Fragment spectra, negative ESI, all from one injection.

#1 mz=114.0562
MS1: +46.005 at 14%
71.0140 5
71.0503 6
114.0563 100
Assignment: Main product ions: 71.0503 C4H7O-, 71.0140 C3H3O2-. Likely formula C5H9NO2 ([M-H]-, ion C5H8NO2-). Eluted at 1131 s. Energy setting: 40.

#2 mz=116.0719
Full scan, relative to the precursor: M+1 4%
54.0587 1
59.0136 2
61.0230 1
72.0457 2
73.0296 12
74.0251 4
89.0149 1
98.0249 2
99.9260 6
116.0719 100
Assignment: Composition C5H10NO2-; not identified further. Class: Carboxylic acids and derivatives. Eluted at 1132 s. Energy setting: 40.

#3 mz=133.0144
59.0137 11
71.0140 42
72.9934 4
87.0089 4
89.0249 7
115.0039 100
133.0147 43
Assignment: The precursor loses H2O (water) to 115.0039. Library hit: Malic acid; C4H6O5; [M-H]-; O=C(O)CC(O)C(=O)O. Regioisomers cannot be ruled out by MS2. Eluted at 1134 s. Energy setting: 40.

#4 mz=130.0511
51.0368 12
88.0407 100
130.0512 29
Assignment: Composition C5H8NO3-; not identified further. Class: Carboxylic acids and derivatives. Eluted at 1134 s. Energy setting: 40.

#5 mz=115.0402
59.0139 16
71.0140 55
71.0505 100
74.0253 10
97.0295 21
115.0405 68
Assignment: Peaks explained: 97.0295 C5H5O2-, 71.0505 C4H7O-, 71.0140 C3H3O2-, 59.0139 C2H3O2-. Composition C5H7O3-; not identified further. Eluted at 1136 s. Energy setting: 40.

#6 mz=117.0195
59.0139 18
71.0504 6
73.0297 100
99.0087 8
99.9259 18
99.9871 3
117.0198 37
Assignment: Composition C4H5O4-; not identified further. Eluted at 1137 s. Energy setting: 40.

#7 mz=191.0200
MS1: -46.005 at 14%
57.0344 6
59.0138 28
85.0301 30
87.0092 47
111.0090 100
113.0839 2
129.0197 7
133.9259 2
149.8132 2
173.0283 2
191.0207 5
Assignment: Characteristic ions: 59.0138 acetate or sugar cross-ring ion. Citric acid, C6H8O7, [M-H]-, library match (level 2). SMILES O=C(O)CC(O)(CC(=O)O)C(=O)O. Eluted at 1139 s. Energy setting: 40.

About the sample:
Species: Mus musculus
Acquired on: Thermo Q Exactive Plus Orbitrap
Preparation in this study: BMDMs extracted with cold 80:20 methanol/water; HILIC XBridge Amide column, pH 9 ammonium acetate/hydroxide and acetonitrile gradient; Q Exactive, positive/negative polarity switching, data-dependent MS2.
Genotype: wild type
Material: bone marrow-derived macrophages
Treatment: untreated
Run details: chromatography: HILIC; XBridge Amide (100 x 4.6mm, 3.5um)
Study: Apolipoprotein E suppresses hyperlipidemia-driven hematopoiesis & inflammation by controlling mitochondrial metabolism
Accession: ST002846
